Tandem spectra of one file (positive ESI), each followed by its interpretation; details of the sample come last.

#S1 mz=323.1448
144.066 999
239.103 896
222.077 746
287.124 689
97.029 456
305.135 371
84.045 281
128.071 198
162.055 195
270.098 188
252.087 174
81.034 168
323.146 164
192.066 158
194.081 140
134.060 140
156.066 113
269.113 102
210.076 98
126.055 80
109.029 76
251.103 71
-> Ion formula C12H23N2O8+; adduct and structure open. Confidence 1.00. Eluted at 1.1 min.
Peak assignments: 81.034: C5H5O+; 84.045: C4H6NO+; 97.029: C5H5O2+; 109.029: C6H5O2+; 126.055: C6H8NO2+ (C6H15NO6 lost); 128.071: C6H10NO2+ (C6H13NO6 lost); 134.060: C8H8NO+ (C4H15NO7 lost); 144.066: C6H10NO3+ (C6H13NO5 lost); 156.066: C7H10NO3+ (C5H13NO5 lost); 162.055: C9H8NO2+ (C3H15NO6 lost); 192.066: C10H10NO3+ (C2H13NO5 lost); 194.081: C10H12NO3+ (C2H11NO5 lost); 210.076: C10H12NO4+ (C2H11NO4 lost); 222.077: C11H12NO4+ (CH11NO4 lost); 239.103: C11H15N2O4+ (CH8O4 lost); 251.103: C12H15N2O4+ (H8O4 lost); 252.087: C12H14NO5+ (H9NO3 lost); 269.113: C12H17N2O5+ (3 H2O lost); 270.098: C12H16NO6+ (2 H2O + NH3 lost); 287.124: C12H19N2O6+ (2 H2O lost); 305.135: C12H21N2O7+ (H2O lost); 323.146: C12H23N2O8+ precursor

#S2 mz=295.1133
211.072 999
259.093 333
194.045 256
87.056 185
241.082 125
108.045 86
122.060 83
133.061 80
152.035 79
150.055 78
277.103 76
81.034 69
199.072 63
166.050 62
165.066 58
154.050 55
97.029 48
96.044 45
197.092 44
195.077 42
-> Likely formula C10H18N2O8 ([M+H]+, ion C10H19N2O8+). Confidence 0.96. Eluted at 1.1 min.
Structure candidates for C10H18N2O8 [M+H]+, most likely first: NC(=O)CC(NC(C=O)C(O)C(O)C(O)CO)C(=O)O (in silico): 13%; Fructose-asparagine, NC(=O)CC(NCC(=O)C(O)C(O)C(O)CO)C(=O)O: 6%; NC(=O)CC(N)C(=O)OC(C=O)C(O)C(O)C(O)CO: 5%; something else: 76%
Peak assignments: 81.034: C5H5O+; 87.056: C3H7N2O+; 96.044: C5H6NO+ (C5H13NO7 lost); 97.029: C5H5O2+ (C5H14N2O6 lost); 108.045: C6H6NO+ (C4H13NO7 lost); 122.060: C7H8NO+ (C3H11NO7 lost); 133.061: C4H9N2O3+ (C6H10O5 lost); 150.055: C8H8NO2+ (C2H11NO6 lost); 152.035: C7H6NO3+ (C3H13NO5 lost); 154.050: C7H8NO3+ (C3H11NO5 lost); 165.066: C8H9N2O2+ (C2H10O6 lost); 166.050: C8H8NO3+ (C2H11NO5 lost); 194.045: C9H8NO4+ (CH11NO4 lost); 195.077: C9H11N2O3+ (CH8O5 lost); 197.092: C9H13N2O3+ (CH6O5 lost); 199.072: C8H11N2O4+ (C2H8O4 lost); 211.072: C9H11N2O4+ (CH8O4 lost); 241.082: C10H13N2O5+ (3 H2O lost); 259.093: C10H15N2O6+ (2 H2O lost); 277.103: C10H17N2O7+ (H2O lost)

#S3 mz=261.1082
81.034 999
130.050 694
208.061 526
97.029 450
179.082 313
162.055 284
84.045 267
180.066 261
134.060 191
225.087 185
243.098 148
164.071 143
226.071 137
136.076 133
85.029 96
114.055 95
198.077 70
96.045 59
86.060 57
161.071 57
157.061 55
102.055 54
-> Likely formula C10H16N2O6 ([M+H]+, ion C10H17N2O6+). Class: Carboxylic acids and derivatives. Confidence 0.97. Eluted at 1.1 min.
Peak assignments: 81.034: C5H5O+ (C5H12N2O5 lost); 84.045: C4H6NO+ (C6H11NO5 lost); 85.029: C4H5O2+ (C6H12N2O4 lost); 86.060: C4H8NO+ (C6H9NO5 lost); 96.045: C5H6NO+ (C5H11NO5 lost); 97.029: C5H5O2+ (C5H12N2O4 lost); 102.055: C4H8NO2+ (C6H9NO4 lost); 114.055: C5H8NO2+ (C5H9NO4 lost); 130.050: C5H8NO3+ (C5H9NO3 lost); 134.060: C8H8NO+ (C2H9NO5 lost); 136.076: C8H10NO+ (C2H7NO5 lost); 157.061: C6H9N2O3+ (C4H8O3 lost); 161.071: C9H9N2O+ (CH8O5 lost); 162.055: C9H8NO2+ (CH9NO4 lost); 164.071: C9H10NO2+ (CH7NO4 lost); 179.082: C9H11N2O2+ (CH6O4 lost); 180.066: C9H10NO3+ (CH7NO3 lost); 198.077: C9H12NO4+ (CH5NO2 lost); 208.061: C10H10NO4+ (2 H2O + NH3 lost); 225.087: C10H13N2O4+ (2 H2O lost); 226.071: C10H12NO5+ (H2O + NH3 lost); 243.098: C10H15N2O5+ (H2O lost)

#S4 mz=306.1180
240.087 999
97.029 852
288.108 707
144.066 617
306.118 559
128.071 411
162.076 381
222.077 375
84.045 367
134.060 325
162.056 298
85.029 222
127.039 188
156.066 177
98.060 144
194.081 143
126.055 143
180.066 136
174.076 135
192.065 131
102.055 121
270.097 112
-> Ion formula C12H20NO8+; adduct and structure open. Confidence 0.99. Eluted at 1.2 min.
Peak assignments: 84.045: C4H6NO+; 85.029: C4H5O2+; 97.029: C5H5O2+; 98.060: C5H8NO+; 102.055: C4H8NO2+; 126.055: C6H8NO2+ (C6H12O6 lost); 127.039: C6H7O3+ (C6H13NO5 lost); 128.071: C6H10NO2+ (C6H10O6 lost); 134.060: C8H8NO+ (C4H12O7 lost); 144.066: C6H10NO3+ (C6H10O5 lost); 156.066: C7H10NO3+ (C5H10O5 lost); 162.056: C9H8NO2+ (C3H12O6 lost); 162.076: C6H12NO4+ (C6H8O4 lost); 174.076: C7H12NO4+ (C5H8O4 lost); 180.066: C9H10NO3+ (C3H10O5 lost); 192.065: C10H10NO3+ (C2H10O5 lost); 194.081: C10H12NO3+ (C2H8O5 lost); 222.077: C11H12NO4+ (CH8O4 lost); 240.087: C11H14NO5+ (CH6O3 lost); 270.097: C12H16NO6+ (2 H2O lost); 288.108: C12H18NO7+ (H2O lost); 306.118: C12H20NO8+ precursor

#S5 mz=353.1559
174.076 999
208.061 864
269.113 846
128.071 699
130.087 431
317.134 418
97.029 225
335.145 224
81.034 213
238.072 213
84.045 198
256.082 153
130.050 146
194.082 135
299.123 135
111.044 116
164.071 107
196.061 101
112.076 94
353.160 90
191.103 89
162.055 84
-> Likely formula C13H24N2O9 ([M+H]+, ion C13H25N2O9+). Class: Carboxylic acids and derivatives. Confidence 0.99. Eluted at 1.2 min.
Peak assignments: 81.034: C5H5O+; 84.045: C4H6NO+; 97.029: C5H5O2+; 111.044: C6H7O2+; 112.076: C6H10NO+; 128.071: C6H10NO2+; 130.050: C5H8NO3+; 130.087: C6H12NO2+; 162.055: C9H8NO2+ (C4H17NO7 lost); 164.071: C9H10NO2+ (C4H15NO7 lost); 174.076: C7H12NO4+ (C6H13NO5 lost); 191.103: C7H15N2O4+ (C6H10O5 lost); 194.082: C10H12NO3+ (C3H13NO6 lost); 208.061: C10H10NO4+ (C3H15NO5 lost); 238.072: C11H12NO5+ (C2H13NO4 lost); 256.082: C11H14NO6+ (C2H11NO3 lost); 269.113: C12H17N2O5+ (CH8O4 lost); 299.123: C13H19N2O6+ (3 H2O lost); 317.134: C13H21N2O7+ (2 H2O lost); 335.145: C13H23N2O8+ (H2O lost); 353.160: C13H25N2O9+ precursor

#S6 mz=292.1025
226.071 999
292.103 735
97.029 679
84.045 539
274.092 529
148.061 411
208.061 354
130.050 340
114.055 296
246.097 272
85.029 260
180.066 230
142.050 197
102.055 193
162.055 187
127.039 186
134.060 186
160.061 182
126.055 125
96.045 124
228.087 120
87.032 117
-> Level 3: related to the [M+H]+ ion of a known compound, O=CC(NC(CCC(=O)O)C(=O)O)C(O)C(O)C(O)CO, with -H2O (-18.0106 Da). 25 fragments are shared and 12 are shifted. That gives C11H18NO8+. The scaffold is a hypothesis. Eluted at 1.2 min.
Peak assignments: 84.045: C4H6NO+; 85.029: C4H5O2+; 96.045: C5H6NO+ (C6H12O7 lost); 97.029: C5H5O2+ (C6H13NO6 lost); 102.055: C4H8NO2+ (C7H10O6 lost); 114.055: C5H8NO2+ (C6H10O6 lost); 126.055: C6H8NO2+ (C5H10O6 lost); 127.039: C6H7O3+ (C5H11NO5 lost); 130.050: C5H8NO3+ (C6H10O5 lost); 134.060: C8H8NO+ (C3H10O7 lost); 142.050: C6H8NO3+ (C5H10O5 lost); 148.061: C5H10NO4+ (C6H8O4 lost); 162.055: C9H8NO2+ (C2H10O6 lost); 180.066: C9H10NO3+ (C2H8O5 lost); 208.061: C10H10NO4+ (CH8O4 lost); 226.071: C10H12NO5+ (CH6O3 lost); 228.087: C10H14NO5+ (CH2O2 + H2O lost); 246.097: C10H16NO6+ (CH2O2 lost); 274.092: C11H16NO7+ (H2O lost); 292.103: C11H18NO8+ precursor

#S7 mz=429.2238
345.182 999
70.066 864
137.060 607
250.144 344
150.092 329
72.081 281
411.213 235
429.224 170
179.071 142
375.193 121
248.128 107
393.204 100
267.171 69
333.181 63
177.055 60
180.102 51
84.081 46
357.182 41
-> Likely formula C20H32N2O8 ([M+H]+, ion C20H33N2O8+). Class: Phenols. Confidence 0.91. Eluted at 1.3 min.
Structure candidates for C20H32N2O8 [M+H]+, most likely first: COc1cc(CCC(=O)NCCCCNCC(=O)C(O)C(O)C(O)CO)ccc1O (in silico): 22%; something else: 78%
Peak assignments: 70.066: C4H8N+; 72.081: C4H10N+; 84.081: C5H10N+; 137.060: C8H9O2+; 150.092: C9H12NO+; 177.055: C10H9O3+; 179.071: C10H11O3+; 180.102: C10H14NO2+; 248.128: C14H18NO3+ (C6H15NO5 lost); 250.144: C14H20NO3+ (C6H13NO5 lost); 267.171: C14H23N2O3+ (C6H10O5 lost); 333.181: C18H25N2O4+ (C2H8O4 lost); 345.182: C19H25N2O4+ (CH8O4 lost); 357.182: C20H25N2O4+ (H8O4 lost); 375.193: C20H27N2O5+ (3 H2O lost); 393.204: C20H29N2O6+ (2 H2O lost); 411.213: C20H31N2O7+ (H2O lost); 429.224: C20H33N2O8+ precursor

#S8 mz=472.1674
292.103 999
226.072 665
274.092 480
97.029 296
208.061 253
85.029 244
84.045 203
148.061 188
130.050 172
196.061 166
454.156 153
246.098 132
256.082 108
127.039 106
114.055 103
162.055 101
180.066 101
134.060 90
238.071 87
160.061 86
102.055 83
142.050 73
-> Likely formula C17H29NO14 ([M+H]+, ion C17H30NO14+). Confidence 0.95. Eluted at 1.4 min.
Structure candidates for C17H29NO14 [M+H]+, most likely first: O=C(O)CCC(NCC1(O)OCC(O)C(OC2OC(CO)C(O)C(O)C2O)C1O)C(=O)O: 6%; O=C(O)CCC(NCC1(O)OC(CO)C(OC2OC(CO)C(O)C(O)C2O)C1O)C(=O)O (in silico): 4%; O=C(O)CCC(NCC(=O)C(O)C(OC1OC(CO)C(O)C(O)C1O)C(O)CO)C(=O)O (in silico): 3%; something else: 87%
Peak assignments: 84.045: C4H6NO+; 85.029: C4H5O2+; 97.029: C5H5O2+; 102.055: C4H8NO2+; 114.055: C5H8NO2+; 127.039: C6H7O3+; 130.050: C5H8NO3+; 134.060: C8H8NO+; 142.050: C6H8NO3+; 148.061: C5H10NO4+; 160.061: C6H10NO4+; 162.055: C9H8NO2+; 180.066: C9H10NO3+; 196.061: C9H10NO4+; 208.061: C10H10NO4+; 226.072: C10H12NO5+; 238.071: C11H12NO5+; 246.098: C10H16NO6+; 256.082: C11H14NO6+; 274.092: C11H16NO7+ (C6H14O7 lost); 292.103: C11H18NO8+ (C6H12O6 lost); 454.156: C17H28NO13+ (H2O lost)

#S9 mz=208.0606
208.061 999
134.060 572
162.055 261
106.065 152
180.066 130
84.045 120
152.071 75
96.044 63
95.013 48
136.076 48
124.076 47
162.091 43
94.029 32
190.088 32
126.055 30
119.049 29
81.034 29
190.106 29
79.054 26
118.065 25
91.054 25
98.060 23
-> Ion formula C10H10NO4+; adduct and structure open. Confidence 1.00. Possibly an in-source product of S8. Eluted at 1.4 min.
Peak assignments: 79.054: C6H7+ (C4H3NO4 lost); 81.034: C5H5O+ (C5H5NO3 lost); 84.045: C4H6NO+ (C6H4O3 lost); 91.054: C7H7+ (C3H3NO4 lost); 94.029: C5H4NO+ (C5H6O3 lost); 95.013: C5H3O2+ (C5H7NO2 lost); 96.044: C5H6NO+ (C5H4O3 lost); 106.065: C7H8N+ (C3H2O4 lost); 118.065: C8H8N+ (C2H2O4 lost); 119.049: C8H7O+ (C2H3NO3 lost); 124.076: C7H10NO+ (C3O3 lost); 126.055: C6H8NO2+ (C4H2O2 lost); 134.060: C8H8NO+ (C2H2O3 lost); 136.076: C8H10NO+ (C2O3 lost); 152.071: C8H10NO2+ (C2O2 lost); 162.055: C9H8NO2+ (CH2O2 lost); 180.066: C9H10NO3+ (CO lost); 208.061: C10H10NO4+ precursor

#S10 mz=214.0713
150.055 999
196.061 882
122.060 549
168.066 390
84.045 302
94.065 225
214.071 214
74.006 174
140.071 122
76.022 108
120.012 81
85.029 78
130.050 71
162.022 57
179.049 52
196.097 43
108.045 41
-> Ion formula C9H12NO5+; adduct and structure open. Class: Carboxylic acids and derivatives. Confidence 1.00. Eluted at 1.5 min.
Peak assignments: 84.045: C4H6NO+ (C5H6O4 lost); 85.029: C4H5O2+ (C5H7NO3 lost); 94.065: C6H8N+ (C3H4O5 lost); 108.045: C6H6NO+ (C3H6O4 lost); 122.060: C7H8NO+ (C2H4O4 lost); 130.050: C5H8NO3+ (C4H4O2 lost); 140.071: C7H10NO2+ (C2H2O3 lost); 150.055: C8H8NO2+ (CH2O2 + H2O lost); 168.066: C8H10NO3+ (CH2O2 lost); 196.061: C9H10NO4+ (H2O lost); 214.071: C9H12NO5+ precursor

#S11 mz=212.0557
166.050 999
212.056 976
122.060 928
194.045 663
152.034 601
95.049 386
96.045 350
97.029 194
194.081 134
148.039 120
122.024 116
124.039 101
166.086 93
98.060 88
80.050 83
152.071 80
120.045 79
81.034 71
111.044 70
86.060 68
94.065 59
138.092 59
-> Ion formula C9H10NO5+; adduct and structure open. Confidence 1.00. Eluted at 1.6 min.
Peak assignments: 80.050: C5H6N+ (C4H4O5 lost); 81.034: C5H5O+ (C4H5NO4 lost); 94.065: C6H8N+ (C3H2O5 lost); 95.049: C6H7O+ (C3H3NO4 lost); 96.045: C5H6NO+ (C4H4O4 lost); 97.029: C5H5O2+ (C4H5NO3 lost); 98.060: C5H8NO+ (C4H2O4 lost); 111.044: C6H7O2+ (C3H3NO3 lost); 120.045: C7H6NO+ (C2H4O4 lost); 122.024: C6H4NO2+ (C3H6O3 lost); 122.060: C7H8NO+ (C2H2O4 lost); 124.039: C6H6NO2+ (C3H4O3 lost); 148.039: C8H6NO2+ (CH2O2 + H2O lost); 152.034: C7H6NO3+ (C2H4O2 lost); 166.050: C8H8NO3+ (CH2O2 lost); 194.045: C9H8NO4+ (H2O lost); 212.056: C9H10NO5+ precursor

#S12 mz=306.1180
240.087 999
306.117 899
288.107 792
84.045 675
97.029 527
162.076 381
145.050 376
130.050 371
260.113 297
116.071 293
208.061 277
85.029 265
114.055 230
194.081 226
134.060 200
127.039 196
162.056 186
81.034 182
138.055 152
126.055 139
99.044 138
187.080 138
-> Ion formula C12H20NO8+; adduct and structure open. Confidence 0.99. Eluted at 1.6 min.
Peak assignments: 81.034: C5H5O+; 84.045: C4H6NO+; 85.029: C4H5O2+; 97.029: C5H5O2+; 99.044: C5H7O2+; 114.055: C5H8NO2+ (C7H12O6 lost); 116.071: C5H10NO2+ (C7H10O6 lost); 126.055: C6H8NO2+ (C6H12O6 lost); 127.039: C6H7O3+ (C6H13NO5 lost); 130.050: C5H8NO3+ (C7H12O5 lost); 134.060: C8H8NO+ (C4H12O7 lost); 138.055: C7H8NO2+ (C5H12O6 lost); 145.050: C6H9O4+ (C6H11NO4 lost); 162.056: C9H8NO2+ (C3H12O6 lost); 162.076: C6H12NO4+ (C6H8O4 lost); 194.081: C10H12NO3+ (C2H8O5 lost); 208.061: C10H10NO4+ (C2H10O4 lost); 240.087: C11H14NO5+ (CH6O3 lost); 260.113: C11H18NO6+ (CH2O2 lost); 306.117: C12H20NO8+ precursor

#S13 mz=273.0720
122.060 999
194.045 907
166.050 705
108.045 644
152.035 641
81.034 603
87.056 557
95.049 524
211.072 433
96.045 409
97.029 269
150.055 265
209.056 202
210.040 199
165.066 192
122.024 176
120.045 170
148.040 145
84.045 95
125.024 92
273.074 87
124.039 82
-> Ion formula C10H13N2O7+; adduct and structure open. Confidence 0.98. Eluted at 1.9 min.
Peak assignments: 81.034: C5H5O+ (C5H8N2O6 lost); 84.045: C4H6NO+ (C6H7NO6 lost); 87.056: C3H7N2O+ (C7H6O6 lost); 95.049: C6H7O+ (C4H6N2O6 lost); 96.045: C5H6NO+ (C5H7NO6 lost); 97.029: C5H5O2+ (C5H8N2O5 lost); 108.045: C6H6NO+ (C4H7NO6 lost); 120.045: C7H6NO+ (C3H7NO6 lost); 122.024: C6H4NO2+ (C4H9NO5 lost); 122.060: C7H8NO+ (C3H5NO6 lost); 124.039: C6H6NO2+ (C4H7NO5 lost); 125.024: C6H5O3+ (C4H8N2O4 lost); 148.040: C8H6NO2+ (C2H7NO5 lost); 150.055: C8H8NO2+ (C2H5NO5 lost); 152.035: C7H6NO3+ (C3H7NO4 lost); 165.066: C8H9N2O2+ (C2H4O5 lost); 166.050: C8H8NO3+ (C2H5NO4 lost); 194.045: C9H8NO4+ (CH5NO3 lost); 209.056: C9H9N2O4+ (CH2O2 + H2O lost); 210.040: C9H8NO5+ (CH5NO2 lost); 211.072: C9H11N2O4+ (CH2O3 lost); 273.074: C10H13N2O7+ precursor

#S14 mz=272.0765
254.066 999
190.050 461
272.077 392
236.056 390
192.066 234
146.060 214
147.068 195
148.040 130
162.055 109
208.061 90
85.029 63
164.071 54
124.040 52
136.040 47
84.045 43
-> Likely formula C11H13NO7 ([M+H]+, ion C11H14NO7+). Confidence 0.98. Eluted at 2.0 min.
Peak assignments: 84.045: C4H6NO+ (C7H8O6 lost); 85.029: C4H5O2+ (C7H9NO5 lost); 124.040: C6H6NO2+ (C5H8O5 lost); 136.040: C7H6NO2+ (C4H8O5 lost); 146.060: C9H8NO+ (C2H6O6 lost); 147.068: C9H9NO+•; 148.040: C8H6NO2+ (C3H8O5 lost); 162.055: C9H8NO2+ (C2H6O5 lost); 164.071: C9H10NO2+ (C2H4O5 lost); 190.050: C10H8NO3+ (CH6O4 lost); 192.066: C10H10NO3+ (CH4O4 lost); 208.061: C10H10NO4+ (CH2O2 + H2O lost); 236.056: C11H10NO5+ (2 H2O lost); 254.066: C11H12NO6+ (H2O lost); 272.077: C11H14NO7+ precursor

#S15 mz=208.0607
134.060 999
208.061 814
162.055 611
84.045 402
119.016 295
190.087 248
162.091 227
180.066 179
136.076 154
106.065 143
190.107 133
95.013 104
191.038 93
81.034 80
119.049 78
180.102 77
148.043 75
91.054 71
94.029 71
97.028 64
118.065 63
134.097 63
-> Ion formula C10H10NO4+; adduct and structure open. Confidence 1.00. Eluted at 2.0 min.
Peak assignments: 81.034: C5H5O+ (C5H5NO3 lost); 84.045: C4H6NO+ (C6H4O3 lost); 91.054: C7H7+ (C3H3NO4 lost); 94.029: C5H4NO+ (C5H6O3 lost); 95.013: C5H3O2+ (C5H7NO2 lost); 97.028: C5H5O2+ (C5H5NO2 lost); 106.065: C7H8N+ (C3H2O4 lost); 118.065: C8H8N+ (C2H2O4 lost); 119.049: C8H7O+ (C2H3NO3 lost); 134.060: C8H8NO+ (C2H2O3 lost); 136.076: C8H10NO+ (C2O3 lost); 162.055: C9H8NO2+ (CH2O2 lost); 180.066: C9H10NO3+ (CO lost); 208.061: C10H10NO4+ precursor

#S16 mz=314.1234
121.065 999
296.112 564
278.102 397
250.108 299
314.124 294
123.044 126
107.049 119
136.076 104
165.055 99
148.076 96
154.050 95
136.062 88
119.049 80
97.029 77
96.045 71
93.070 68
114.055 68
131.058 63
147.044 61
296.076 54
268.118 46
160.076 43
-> Likely formula C14H19NO7 ([M+H]+, ion C14H20NO7+). Confidence 0.80. Eluted at 2.4 min.
Peak assignments: 93.070: C7H9+; 96.045: C5H6NO+; 97.029: C5H5O2+; 107.049: C7H7O+; 114.055: C5H8NO2+; 119.049: C8H7O+ (C6H13NO6 lost); 121.065: C8H9O+ (C6H11NO6 lost); 123.044: C7H7O2+ (C7H13NO5 lost); 136.076: C8H10NO+ (C6H10O6 lost); 147.044: C9H7O2+ (C5H13NO5 lost); 148.076: C9H10NO+ (C5H10O6 lost); 154.050: C7H8NO3+ (C7H12O4 lost); 160.076: C10H10NO+ (C4H10O6 lost); 165.055: C9H9O3+ (C5H11NO4 lost); 250.108: C13H16NO4+ (CH2O2 + H2O lost); 268.118: C13H18NO5+ (CH2O2 lost); 278.102: C14H16NO5+ (2 H2O lost); 296.112: C14H18NO6+ (H2O lost); 314.124: C14H20NO7+ precursor

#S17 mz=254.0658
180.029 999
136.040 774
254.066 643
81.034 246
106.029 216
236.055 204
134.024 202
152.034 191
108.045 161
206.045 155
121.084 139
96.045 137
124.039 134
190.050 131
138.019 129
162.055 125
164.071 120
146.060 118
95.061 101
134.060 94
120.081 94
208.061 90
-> Ion formula C11H12NO6+; adduct and structure open. Confidence 0.99. Eluted at 2.5 min.
Peak assignments: 81.034: C5H5O+ (C6H7NO5 lost); 96.045: C5H6NO+ (C6H6O5 lost); 106.029: C6H4NO+ (C5H8O5 lost); 108.045: C6H6NO+ (C5H6O5 lost); 120.081: C8H10N+ (C3H2O6 lost); 124.039: C6H6NO2+ (C5H6O4 lost); 134.024: C7H4NO2+ (C4H8O4 lost); 134.060: C8H8NO+ (C3H4O5 lost); 136.040: C7H6NO2+ (C4H6O4 lost); 138.019: C6H4NO3+ (C5H8O3 lost); 146.060: C9H8NO+ (C2H4O5 lost); 152.034: C7H6NO3+ (C4H6O3 lost); 162.055: C9H8NO2+ (C2H4O4 lost); 164.071: C9H10NO2+ (C2H2O4 lost); 180.029: C8H6NO4+ (C3H6O2 lost); 190.050: C10H8NO3+ (CH2O2 + H2O lost); 206.045: C10H8NO4+ (CH4O2 lost); 208.061: C10H10NO4+ (CH2O2 lost); 236.055: C11H10NO5+ (H2O lost); 254.066: C11H12NO6+ precursor

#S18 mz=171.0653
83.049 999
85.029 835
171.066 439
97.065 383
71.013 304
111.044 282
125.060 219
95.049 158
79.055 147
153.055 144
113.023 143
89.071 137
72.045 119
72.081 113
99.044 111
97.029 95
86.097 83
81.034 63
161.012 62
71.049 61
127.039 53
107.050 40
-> Ion formula C8H11O4+; adduct and structure open. Confidence 1.00. Eluted at 2.7 min.
Peak assignments: 71.013: C3H3O2+ (C5H8O2 lost); 71.049: C4H7O+ (C4H4O3 lost); 79.055: C6H7+ (C2H4O4 lost); 81.034: C5H5O+ (C3H6O3 lost); 83.049: C5H7O+ (C3H4O3 lost); 85.029: C4H5O2+ (C4H6O2 lost); 95.049: C6H7O+ (C2H4O3 lost); 97.029: C5H5O2+ (C3H6O2 lost); 97.065: C6H9O+ (C2H2O3 lost); 99.044: C5H7O2+ (C3H4O2 lost); 107.050: C7H7O+ (CH2O2 + H2O lost); 111.044: C6H7O2+ (C2H4O2 lost); 113.023: C5H5O3+ (C3H6O lost); 125.060: C7H9O2+ (CH2O2 lost); 127.039: C6H7O3+ (C2H4O lost); 153.055: C8H9O3+ (H2O lost); 171.066: C8H11O4+ precursor

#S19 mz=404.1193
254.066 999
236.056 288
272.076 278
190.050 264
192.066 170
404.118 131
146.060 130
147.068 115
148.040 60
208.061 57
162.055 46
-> Tentative composition C16H22NO11+. Confidence 0.87. Eluted at 3.1 min.
Peak assignments: 146.060: C9H8NO+; 147.068: C9H9NO+•; 148.040: C8H6NO2+; 162.055: C9H8NO2+; 190.050: C10H8NO3+; 192.066: C10H10NO3+; 208.061: C10H10NO4+ (C6H12O7 lost); 236.056: C11H10NO5+ (C5H12O6 lost); 254.066: C11H12NO6+ (C5H10O5 lost); 272.076: C11H14NO7+ (C5H8O4 lost); 404.118: C16H22NO11+ precursor

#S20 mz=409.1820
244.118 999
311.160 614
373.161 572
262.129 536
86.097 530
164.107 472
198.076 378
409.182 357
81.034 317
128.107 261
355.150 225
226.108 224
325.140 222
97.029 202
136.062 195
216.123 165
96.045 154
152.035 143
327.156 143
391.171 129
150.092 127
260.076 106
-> Likely formula C16H28N2O10 ([M+H]+, ion C16H29N2O10+). Class: Carboxylic acids and derivatives. Confidence 0.96. Eluted at 3.3 min.
Structure candidates for C16H28N2O10 [M+H]+, most likely first: N-(1-deoxyfructos-1-yl)-isoleucyl-aspartate, CCC(C)C(NCC1(O)OCC(O)C(O)C1O)C(=O)NC(CC(=O)O)C(=O)O: 9%; CC(C)CC(NC(=O)C1OC(O)C(O)C(O)C1O)C(=O)NC(C(=O)O)C(C)O (in silico): 6%; something else: 85%
Peak assignments: 81.034: C5H5O+; 86.097: C5H12N+; 96.045: C5H6NO+; 97.029: C5H5O2+; 128.107: C7H14NO+; 150.092: C9H12NO+; 152.035: C7H6NO3+; 164.107: C10H14NO+; 198.076: C9H12NO4+; 216.123: C10H18NO4+ (C6H11NO6 lost); 226.108: C11H16NO4+ (C5H13NO6 lost); 244.118: C11H18NO5+ (C5H11NO5 lost); 260.076: C10H14NO7+ (C6H15NO3 lost); 262.129: C11H20NO6+ (C5H9NO4 lost); 311.160: C15H23N2O5+ (CH6O5 lost); 325.140: C15H21N2O6+ (CH8O4 lost); 327.156: C15H23N2O6+ (CH6O4 lost); 355.150: C16H23N2O7+ (3 H2O lost); 373.161: C16H25N2O8+ (2 H2O lost); 391.171: C16H27N2O9+ (H2O lost); 409.182: C16H29N2O10+ precursor

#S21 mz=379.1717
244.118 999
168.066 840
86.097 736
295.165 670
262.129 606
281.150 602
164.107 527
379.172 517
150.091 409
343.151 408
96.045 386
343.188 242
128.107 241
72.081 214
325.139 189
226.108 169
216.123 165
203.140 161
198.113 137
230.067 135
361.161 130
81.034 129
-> Likely formula C15H26N2O9 ([M+H]+, ion C15H27N2O9+). Class: Carboxylic acids and derivatives. Confidence 0.96. Eluted at 3.3 min.
Peak assignments: 72.081: C4H10N+; 81.034: C5H5O+; 86.097: C5H12N+; 96.045: C5H6NO+; 128.107: C7H14NO+; 150.091: C9H12NO+; 164.107: C10H14NO+; 168.066: C8H10NO3+; 198.113: C10H16NO3+ (C5H11NO6 lost); 203.140: C9H19N2O3+ (C6H8O6 lost); 216.123: C10H18NO4+ (C5H9NO5 lost); 226.108: C11H16NO4+ (C4H11NO5 lost); 230.067: C9H12NO6+ (C6H15NO3 lost); 244.118: C11H18NO5+ (C4H9NO4 lost); 262.129: C11H20NO6+ (C4H7NO3 lost); 281.150: C14H21N2O4+ (CH6O5 lost); 325.139: C15H21N2O6+ (3 H2O lost); 343.151: C15H23N2O7+ (2 H2O lost); 361.161: C15H25N2O8+ (H2O lost); 379.172: C15H27N2O9+ precursor

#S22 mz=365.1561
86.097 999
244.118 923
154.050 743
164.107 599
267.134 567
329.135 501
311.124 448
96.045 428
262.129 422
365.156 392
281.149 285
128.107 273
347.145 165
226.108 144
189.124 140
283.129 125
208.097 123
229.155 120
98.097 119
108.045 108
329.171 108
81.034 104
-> Likely formula C14H24N2O9 ([M+H]+, ion C14H25N2O9+). Class: Carboxylic acids and derivatives. Confidence 0.97. Eluted at 3.6 min.
Structure candidates for C14H24N2O9 [M+H]+, most likely first: CC(C)CC(NC(=O)C1OC(O)C(O)C(O)C1O)C(=O)NCC(=O)O (in silico): 15%; something else: 85%
Peak assignments: 81.034: C5H5O+; 86.097: C5H12N+; 96.045: C5H6NO+; 98.097: C6H12N+; 108.045: C6H6NO+; 128.107: C7H14NO+; 154.050: C7H8NO3+; 164.107: C10H14NO+; 189.124: C8H17N2O3+ (C6H8O6 lost); 208.097: C11H14NO3+ (C3H11NO6 lost); 226.108: C11H16NO4+ (C3H9NO5 lost); 229.155: C11H21N2O3+ (C3H4O6 lost); 244.118: C11H18NO5+ (C3H7NO4 lost); 262.129: C11H20NO6+ (C3H5NO3 lost); 267.134: C13H19N2O4+ (CH6O5 lost); 283.129: C13H19N2O5+ (CH6O4 lost); 311.124: C14H19N2O6+ (3 H2O lost); 329.135: C14H21N2O7+ (2 H2O lost); 347.145: C14H23N2O8+ (H2O lost); 365.156: C14H25N2O9+ precursor

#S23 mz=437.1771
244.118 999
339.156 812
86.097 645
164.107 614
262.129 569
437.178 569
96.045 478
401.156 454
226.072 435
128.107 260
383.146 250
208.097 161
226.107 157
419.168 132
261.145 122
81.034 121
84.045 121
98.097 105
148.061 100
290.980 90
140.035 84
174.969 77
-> Ion formula C17H29N2O11+; adduct and structure open. Class: Carboxylic acids and derivatives. Confidence 0.99. Eluted at 3.6 min.
Peak assignments: 81.034: C5H5O+; 84.045: C4H6NO+; 86.097: C5H12N+; 96.045: C5H6NO+; 98.097: C6H12N+; 128.107: C7H14NO+; 140.035: C6H6NO3+; 148.061: C5H10NO4+; 164.107: C10H14NO+; 208.097: C11H14NO3+; 226.072: C10H12NO5+; 226.107: C11H16NO4+; 244.118: C11H18NO5+ (C6H11NO6 lost); 261.145: C11H21N2O5+ (C6H8O6 lost); 262.129: C11H20NO6+ (C6H9NO5 lost); 339.156: C16H23N2O6+ (CH6O5 lost); 383.146: C17H23N2O8+ (3 H2O lost); 401.156: C17H25N2O9+ (2 H2O lost); 419.168: C17H27N2O10+ (H2O lost); 437.178: C17H29N2O11+ precursor

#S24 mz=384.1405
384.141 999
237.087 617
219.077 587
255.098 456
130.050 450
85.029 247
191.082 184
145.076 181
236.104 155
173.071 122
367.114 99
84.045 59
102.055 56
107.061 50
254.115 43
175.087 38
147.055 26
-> Tentative composition C16H22N3O8+. Confidence 0.83. Eluted at 3.6 min.
Peak assignments: 84.045: C4H6NO+; 85.029: C4H5O2+; 102.055: C4H8NO2+; 107.061: C6H7N2+; 130.050: C5H8NO3+; 145.076: C9H9N2+; 147.055: C8H7N2O+; 173.071: C10H9N2O+; 175.087: C10H11N2O+; 191.082: C10H11N2O2+ (C6H11NO6 lost); 219.077: C11H11N2O3+ (C5H11NO5 lost); 236.104: C11H14N3O3+ (C5H8O5 lost); 237.087: C11H13N2O4+ (C5H9NO4 lost); 254.115: C11H16N3O4+ (C5H6O4 lost); 255.098: C11H15N2O5+ (C5H7NO3 lost); 367.114: C16H19N2O8+ (NH3 lost); 384.141: C16H22N3O8+ precursor

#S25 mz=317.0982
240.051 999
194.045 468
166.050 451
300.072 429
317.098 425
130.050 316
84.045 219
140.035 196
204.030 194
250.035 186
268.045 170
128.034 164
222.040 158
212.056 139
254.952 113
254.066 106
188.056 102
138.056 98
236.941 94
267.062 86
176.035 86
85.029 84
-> Likely formula C12H16N2O8 ([M+H]+, ion C12H17N2O8+). Class: Carboxylic acids and derivatives. Confidence 0.82. Eluted at 3.6 min.
Peak assignments: 84.045: C4H6NO+; 85.029: C4H5O2+; 128.034: C5H6NO3+ (C7H11NO5 lost); 130.050: C5H8NO3+ (C7H9NO5 lost); 138.056: C7H8NO2+ (C5H9NO6 lost); 140.035: C6H6NO3+ (C6H11NO5 lost); 166.050: C8H8NO3+ (C4H9NO5 lost); 176.035: C9H6NO3+ (C3H11NO5 lost); 188.056: C7H10NO5+ (C5H7NO3 lost); 194.045: C9H8NO4+ (C3H9NO4 lost); 204.030: C10H6NO4+ (C2H11NO4 lost); 212.056: C9H10NO5+ (C3H7NO3 lost); 222.040: C10H8NO5+ (C2H9NO3 lost); 240.051: C10H10NO6+ (C2H7NO2 lost); 250.035: C11H8NO6+ (CH9NO2 lost); 254.066: C11H12NO6+ (CH5NO2 lost); 267.062: C11H11N2O6+ (CH6O2 lost); 268.045: C11H10NO7+ (CH7NO lost); 300.072: C12H14NO8+ (NH3 lost); 317.098: C12H17N2O8+ precursor

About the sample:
Species: Solanum lycopersicum
Acquired on: Q Exactive
Preparation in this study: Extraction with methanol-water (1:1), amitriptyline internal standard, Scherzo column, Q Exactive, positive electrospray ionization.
Sample: material: Core; extract: methanol-water (1:1); method: Scherzo column, positive ESI, Q Exactive
Data set: Tomato Endophyte Positive Mode
